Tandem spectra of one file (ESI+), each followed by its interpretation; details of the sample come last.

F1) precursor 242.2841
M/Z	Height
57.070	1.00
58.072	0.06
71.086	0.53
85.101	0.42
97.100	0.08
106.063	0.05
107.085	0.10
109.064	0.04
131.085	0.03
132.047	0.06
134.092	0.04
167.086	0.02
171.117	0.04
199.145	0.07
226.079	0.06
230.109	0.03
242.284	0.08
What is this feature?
The ion is C16H36N+. Likely class: Organonitrogen compounds. (p = 1.00). tR 2.1 min.
Assigned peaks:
  57.070 = C4H9+
  71.086 = C5H11+
  85.101 = C6H13+
  97.100 = C7H13+
  242.284 = C16H36N+ (precursor)

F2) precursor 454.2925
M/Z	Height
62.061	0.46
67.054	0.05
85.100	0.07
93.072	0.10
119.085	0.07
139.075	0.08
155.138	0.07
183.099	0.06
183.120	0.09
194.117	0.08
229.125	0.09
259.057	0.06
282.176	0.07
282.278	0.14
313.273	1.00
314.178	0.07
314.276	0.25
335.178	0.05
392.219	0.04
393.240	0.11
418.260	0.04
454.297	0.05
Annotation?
Lipid: LPE 16:0 (C21H44NO7P, [M+H]+). The spectrum gives chain length, not branching or attachment site. tR 2.1 min.
Assigned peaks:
  62.061 = C2H8NO+
  67.054 = C5H7+
  85.100 = C6H13+
  119.085 = C9H11+
  139.075 = C8H11O2+
  194.117 = C11H16NO2+
  282.278 = C18H36NO+
  313.273 = C19H37O3+
  392.219 = C18H35NO6P+
  393.240 = C19H38O6P+

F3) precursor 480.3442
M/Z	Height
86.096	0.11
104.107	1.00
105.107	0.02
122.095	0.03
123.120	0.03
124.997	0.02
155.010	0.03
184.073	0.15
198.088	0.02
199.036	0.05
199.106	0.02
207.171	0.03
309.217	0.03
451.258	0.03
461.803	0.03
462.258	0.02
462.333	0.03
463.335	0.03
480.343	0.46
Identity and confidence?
C24H51NO6P+; most likely C24H50NO6P as [M+H]+. No structure assigned. Likely class: Glycerophospholipids. (p = 0.95). tR 2.1 min.
Assigned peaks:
  86.096 = C5H12N+
  104.107 = C5H14NO+
  184.073 = C5H15NO4P+
  199.036 = C5H12O6P+
  480.343 = C24H51NO6P+ (precursor)

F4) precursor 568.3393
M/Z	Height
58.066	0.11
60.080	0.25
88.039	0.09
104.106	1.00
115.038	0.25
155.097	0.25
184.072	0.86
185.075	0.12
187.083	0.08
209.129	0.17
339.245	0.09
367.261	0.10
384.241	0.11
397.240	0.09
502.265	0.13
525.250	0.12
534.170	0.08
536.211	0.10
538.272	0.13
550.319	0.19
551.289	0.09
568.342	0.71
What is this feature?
[M+H]+ of LPC 22:6, C30H50NO7P (rule-based lipid annotation). tR 2.5 min.
Assigned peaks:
  60.080 = C3H10N+
  88.039 = C3H6NO2+
  104.106 = C5H14NO+
  115.038 = C5H7O3+
  184.072 = C5H15NO4P+
  209.129 = C9H22O3P+
  568.342 = C30H51NO7P+ (precursor)

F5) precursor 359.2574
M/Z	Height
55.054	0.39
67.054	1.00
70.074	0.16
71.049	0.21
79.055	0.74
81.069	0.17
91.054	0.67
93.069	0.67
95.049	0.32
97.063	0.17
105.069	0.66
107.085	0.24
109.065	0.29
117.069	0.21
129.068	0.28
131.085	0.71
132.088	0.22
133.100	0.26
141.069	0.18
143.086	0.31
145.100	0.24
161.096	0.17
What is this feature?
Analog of Mibolerone (CC1CC2=CC(=O)CCC2C2CCC3(C)C(CCC3(C)O)C12); mass difference +56.0262, +C3H4O. So [M+H]+ of C23H34O3. Treat the relationship as a lead only. tR 2.8 min.
Assigned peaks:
  55.054 = C4H7+
  67.054 = C5H7+
  71.049 = C4H7O+
  79.055 = C6H7+
  81.069 = C6H9+
  91.054 = C7H7+
  93.069 = C7H9+
  105.069 = C8H9+
  107.085 = C8H11+
  109.065 = C7H9O+
  117.069 = C9H9+
  129.068 = C10H9+
  131.085 = C10H11+
  133.100 = C10H13+
  141.069 = C11H9+
  143.086 = C11H11+
  145.100 = C11H13+
  161.096 = C11H13O+

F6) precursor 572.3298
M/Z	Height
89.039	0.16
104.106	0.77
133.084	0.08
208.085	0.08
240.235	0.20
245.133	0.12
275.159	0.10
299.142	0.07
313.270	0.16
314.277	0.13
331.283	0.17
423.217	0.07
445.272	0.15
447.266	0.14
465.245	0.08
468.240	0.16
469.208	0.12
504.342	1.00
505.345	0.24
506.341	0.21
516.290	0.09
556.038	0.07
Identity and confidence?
No annotation. tR 2.9 min.

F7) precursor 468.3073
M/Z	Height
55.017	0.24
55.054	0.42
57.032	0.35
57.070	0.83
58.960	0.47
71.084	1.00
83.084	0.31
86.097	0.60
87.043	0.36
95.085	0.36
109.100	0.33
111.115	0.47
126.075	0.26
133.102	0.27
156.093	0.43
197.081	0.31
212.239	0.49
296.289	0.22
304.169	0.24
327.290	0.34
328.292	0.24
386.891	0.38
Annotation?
Level 3: LPE 17:0 | C22H46NO7P | [M+H]+. tR 3.0 min.
Assigned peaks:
  55.017 = C3H3O+
  55.054 = C4H7+
  57.070 = C4H9+
  71.084 = C5H11+
  87.043 = C4H7O2+
  95.085 = C7H11+
  109.100 = C8H13+
  197.081 = C10H13O4+

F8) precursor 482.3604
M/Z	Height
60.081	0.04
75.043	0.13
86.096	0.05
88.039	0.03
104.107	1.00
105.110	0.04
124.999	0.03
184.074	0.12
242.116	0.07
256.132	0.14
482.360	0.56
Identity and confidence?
Level 3: C24H52NO6P | [M+H]+ | LPC O-16:0 or isomer. Belongs to ether lysophosphatidylcholine. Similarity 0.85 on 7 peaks. tR 3.0 min.
Assigned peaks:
  60.081 = C3H10N+
  86.096 = C5H12N+
  104.107 = C5H14NO+
  124.999 = C2H6O4P+
  184.074 = C5H15NO4P+
  482.360 = C24H53NO6P+ (precursor)

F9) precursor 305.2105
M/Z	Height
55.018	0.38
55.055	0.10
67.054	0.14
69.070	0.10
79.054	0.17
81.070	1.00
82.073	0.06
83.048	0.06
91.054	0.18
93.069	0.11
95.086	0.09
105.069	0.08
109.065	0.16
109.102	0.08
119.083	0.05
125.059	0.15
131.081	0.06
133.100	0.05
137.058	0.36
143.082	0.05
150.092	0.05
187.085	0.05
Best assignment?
The ion is C19H29O3+. (p = 1.00). tR 3.4 min.
Assigned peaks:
  55.018 = C3H3O+
  55.055 = C4H7+
  67.054 = C5H7+
  69.070 = C5H9+
  79.054 = C6H7+
  81.070 = C6H9+
  83.048 = C5H7O+
  91.054 = C7H7+
  93.069 = C7H9+
  95.086 = C7H11+
  105.069 = C8H9+
  109.065 = C7H9O+
  125.059 = C7H9O2+
  133.100 = C10H13+
  137.058 = C8H9O2+

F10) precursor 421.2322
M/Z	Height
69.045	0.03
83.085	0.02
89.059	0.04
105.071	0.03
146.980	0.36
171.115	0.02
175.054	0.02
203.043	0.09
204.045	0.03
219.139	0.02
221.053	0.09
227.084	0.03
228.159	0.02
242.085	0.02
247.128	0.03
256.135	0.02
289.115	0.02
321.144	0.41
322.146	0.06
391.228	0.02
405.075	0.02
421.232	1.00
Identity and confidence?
C18H39NaO7P+; most likely C18H39O7P as [M+Na]+. No structure assigned. Likely class: Organic phosphoric acids and derivatives. (p = 0.94). tR 3.5 min.
Possible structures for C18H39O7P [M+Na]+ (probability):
  Tri(butoxyethyl)phosphate, CCCCOCCOP(=O)(OCCOCCCC)OCCOCCCC: 0.16
  other: 0.84
Assigned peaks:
  83.085 = C6H11+
  89.059 = C4H9O2+
  146.980 = C2H5NaO4P+
  171.115 = C13H15+
  203.043 = C6H13NaO4P+
  221.053 = C6H15NaO5P+
  289.115 = C11H23NaO5P+
  321.144 = C12H27NaO6P+
  421.232 = C18H39NaO7P+ (precursor)

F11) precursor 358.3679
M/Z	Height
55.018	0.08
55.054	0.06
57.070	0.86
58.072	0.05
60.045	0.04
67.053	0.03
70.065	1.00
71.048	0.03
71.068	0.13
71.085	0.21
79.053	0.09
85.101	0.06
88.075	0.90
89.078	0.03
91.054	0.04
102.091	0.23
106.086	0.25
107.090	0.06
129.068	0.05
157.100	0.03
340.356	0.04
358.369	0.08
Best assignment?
The ion is C22H48NO2+. (p = 1.00). tR 3.6 min.
Assigned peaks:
  55.018 = C3H3O+
  55.054 = C4H7+
  57.070 = C4H9+
  71.085 = C5H11+
  79.053 = C6H7+
  85.101 = C6H13+
  358.369 = C22H48NO2+ (precursor)

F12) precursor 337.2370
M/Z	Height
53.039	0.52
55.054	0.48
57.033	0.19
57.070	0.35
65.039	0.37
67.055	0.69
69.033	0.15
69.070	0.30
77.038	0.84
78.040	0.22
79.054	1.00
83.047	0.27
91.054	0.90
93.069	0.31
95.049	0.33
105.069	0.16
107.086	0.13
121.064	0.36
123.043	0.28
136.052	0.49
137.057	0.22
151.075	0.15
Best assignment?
C20H33O4+; most likely C20H32O4 as [M+H]+. No structure assigned. (p = 0.93). tR 3.7 min.
Assigned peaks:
  53.039 = C4H5+
  55.054 = C4H7+
  57.033 = C3H5O+
  57.070 = C4H9+
  65.039 = C5H5+
  67.055 = C5H7+
  69.033 = C4H5O+
  69.070 = C5H9+
  77.038 = C6H5+
  79.054 = C6H7+
  91.054 = C7H7+
  93.069 = C7H9+
  95.049 = C6H7O+
  105.069 = C8H9+
  107.086 = C8H11+
  121.064 = C8H9O+
  123.043 = C7H7O2+
  136.052 = C8H8O2+•
  151.075 = C9H11O2+

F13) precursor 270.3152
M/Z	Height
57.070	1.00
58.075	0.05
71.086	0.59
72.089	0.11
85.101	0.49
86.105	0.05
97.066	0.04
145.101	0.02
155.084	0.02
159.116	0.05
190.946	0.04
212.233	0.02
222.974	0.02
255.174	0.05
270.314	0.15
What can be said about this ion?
The ion is C18H40N+. Likely class: Organonitrogen compounds. (p = 1.00). tR 3.9 min.
Assigned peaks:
  57.070 = C4H9+
  71.086 = C5H11+
  85.101 = C6H13+
  270.314 = C18H40N+ (precursor)

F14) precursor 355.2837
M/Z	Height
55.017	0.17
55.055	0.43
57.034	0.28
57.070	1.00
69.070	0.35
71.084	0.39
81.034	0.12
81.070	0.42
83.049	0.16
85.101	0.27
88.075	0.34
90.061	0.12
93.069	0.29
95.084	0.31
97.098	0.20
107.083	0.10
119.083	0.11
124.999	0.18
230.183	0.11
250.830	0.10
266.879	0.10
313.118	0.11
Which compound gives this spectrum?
The ion is C21H39O4+. (p = 0.96). tR 4.1 min.
Assigned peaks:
  55.017 = C3H3O+
  55.055 = C4H7+
  57.034 = C3H5O+
  57.070 = C4H9+
  69.070 = C5H9+
  71.084 = C5H11+
  81.034 = C5H5O+
  81.070 = C6H9+
  83.049 = C5H7O+
  85.101 = C6H13+
  93.069 = C7H9+
  95.084 = C7H11+

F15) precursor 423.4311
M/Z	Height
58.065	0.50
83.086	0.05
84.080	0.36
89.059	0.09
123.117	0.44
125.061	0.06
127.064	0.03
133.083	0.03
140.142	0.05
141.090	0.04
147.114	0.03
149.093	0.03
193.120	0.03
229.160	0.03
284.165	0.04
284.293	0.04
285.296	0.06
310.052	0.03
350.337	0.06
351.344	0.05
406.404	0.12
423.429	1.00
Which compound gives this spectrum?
C27H55N2O+; most likely C27H54N2O as [M+H]+. No structure assigned. (p = 0.92). tR 4.2 min.
Possible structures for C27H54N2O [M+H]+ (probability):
  N-(2,2,6,6-tetramethylpiperidin-4-yl)octadecanamide, CCCCCCCCCCCCCCCCCC(=O)NC1CC(C)(C)NC(C)(C)C1: 0.38
  other: 0.62
Assigned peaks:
  58.065 = C3H8N+
  83.086 = C6H11+
  84.080 = C5H10N+
  123.117 = C9H15+
  140.142 = C9H18N+
  284.293 = C18H38NO+
  406.404 = C27H52NO+
  423.429 = C27H55N2O+ (precursor)

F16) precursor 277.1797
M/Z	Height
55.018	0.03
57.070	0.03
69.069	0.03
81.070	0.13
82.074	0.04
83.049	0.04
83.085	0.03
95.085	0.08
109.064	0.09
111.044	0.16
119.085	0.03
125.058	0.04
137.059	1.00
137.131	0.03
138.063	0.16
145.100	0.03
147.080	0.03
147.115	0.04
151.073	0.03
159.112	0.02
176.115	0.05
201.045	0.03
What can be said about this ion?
The ion is C17H25O3+. (p = 1.00). tR 4.3 min.
Assigned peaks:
  81.070 = C6H9+
  83.049 = C5H7O+
  95.085 = C7H11+
  109.064 = C7H9O+
  111.044 = C6H7O2+
  137.059 = C8H9O2+
  147.115 = C11H15+

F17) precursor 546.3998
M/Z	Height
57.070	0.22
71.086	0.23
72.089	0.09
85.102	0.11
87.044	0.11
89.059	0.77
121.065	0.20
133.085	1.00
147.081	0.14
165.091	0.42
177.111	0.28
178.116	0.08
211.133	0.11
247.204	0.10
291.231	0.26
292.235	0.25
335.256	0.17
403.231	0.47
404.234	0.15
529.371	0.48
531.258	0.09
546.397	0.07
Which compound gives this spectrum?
The ion is C29H56NO8+. Likely class: Phenol ethers. (p = 1.00). tR 4.3 min.
Assigned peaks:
  57.070 = C4H9+
  71.086 = C5H11+
  87.044 = C4H7O2+
  121.065 = C8H9O+
  165.091 = C10H13O2+
  211.133 = C12H19O3+
  247.204 = C17H27O+
  291.231 = C19H31O2+
  403.231 = C20H35O8+
  529.371 = C29H53O8+
  546.397 = C29H56NO8+ (precursor)

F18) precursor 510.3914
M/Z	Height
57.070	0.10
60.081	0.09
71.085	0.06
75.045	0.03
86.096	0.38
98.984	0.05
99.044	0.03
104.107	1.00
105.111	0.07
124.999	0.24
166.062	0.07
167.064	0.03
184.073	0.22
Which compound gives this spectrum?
[M+H]+ of LPC O-18:0, C26H56NO6P; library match, given at the level the spectrum supports. Class: ether lysophosphatidylcholine. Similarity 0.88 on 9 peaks. tR 4.6 min.
Assigned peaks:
  57.070 = C4H9+
  60.081 = C3H10N+
  71.085 = C5H11+
  86.096 = C5H12N+
  104.107 = C5H14NO+
  124.999 = C2H6O4P+
  184.073 = C5H15NO4P+

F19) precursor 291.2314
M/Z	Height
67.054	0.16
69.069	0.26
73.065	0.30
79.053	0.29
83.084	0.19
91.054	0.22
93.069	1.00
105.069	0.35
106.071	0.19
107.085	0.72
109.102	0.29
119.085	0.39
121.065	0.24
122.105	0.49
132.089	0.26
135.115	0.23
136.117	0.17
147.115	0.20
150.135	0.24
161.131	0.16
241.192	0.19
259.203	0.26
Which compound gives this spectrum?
The ion is C19H31O2+. (p = 1.00). tR 4.6 min.
Possible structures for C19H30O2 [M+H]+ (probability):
  4-Androstenediol, CC12CCC(O)C=C1CCC1C2CCC2(C)C(O)CCC12: 0.19
  other: 0.81
Assigned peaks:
  67.054 = C5H7+
  69.069 = C5H9+
  73.065 = C4H9O+
  79.053 = C6H7+
  91.054 = C7H7+
  93.069 = C7H9+
  105.069 = C8H9+
  107.085 = C8H11+
  109.102 = C8H13+
  119.085 = C9H11+
  121.065 = C8H9O+

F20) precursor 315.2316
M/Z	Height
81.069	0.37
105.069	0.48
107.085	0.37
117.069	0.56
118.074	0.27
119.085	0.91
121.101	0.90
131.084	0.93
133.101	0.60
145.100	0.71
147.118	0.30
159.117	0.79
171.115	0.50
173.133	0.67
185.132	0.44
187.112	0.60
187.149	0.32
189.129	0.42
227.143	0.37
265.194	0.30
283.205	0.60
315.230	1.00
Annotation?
The ion is C21H31O2+. (p = 0.99). tR 4.8 min.
Possible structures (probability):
  16-Dehydropregnenolone, CC(=O)C1=CCC2C3CC=C4CC(O)CCC4(C)C3CCC12C as [M+H]+: 0.17
  CC(=O)OC1CCC2(C)C(=CCC3C4C=CCC4(C)CCC32)C1 as [M+H]+: 0.08
  Androstenediol 3-acetate, CC(=O)OC1CCC2(C)C(=CCC3C2CCC2(C)C(O)CCC32)C1 as [M+H-H2O]+: 0.04
  CC=C1C(=O)CC2C3CC=C4CC(O)CCC4(C)C3CCC12C as [M+H]+: 0.03
  CC(=O)OCC12C=CCC1C1CC=C3CCCCC3(C)C1CC2 as [M+H]+: 0.03
  other: 0.65
Assigned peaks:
  105.069 = C8H9+
  107.085 = C8H11+
  117.069 = C9H9+
  119.085 = C9H11+
  121.101 = C9H13+
  131.084 = C10H11+
  133.101 = C10H13+
  145.100 = C11H13+
  159.117 = C12H15+
  171.115 = C13H15+
  173.133 = C13H17+
  185.132 = C14H17+
  187.112 = C13H15O+
  227.143 = C16H19O+
  265.194 = C20H25+
  283.205 = C20H27O+
  315.230 = C21H31O2+ (precursor)

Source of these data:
Species: Tunicata
MS platform: 6545 Q-TOF LC/MS
Preparation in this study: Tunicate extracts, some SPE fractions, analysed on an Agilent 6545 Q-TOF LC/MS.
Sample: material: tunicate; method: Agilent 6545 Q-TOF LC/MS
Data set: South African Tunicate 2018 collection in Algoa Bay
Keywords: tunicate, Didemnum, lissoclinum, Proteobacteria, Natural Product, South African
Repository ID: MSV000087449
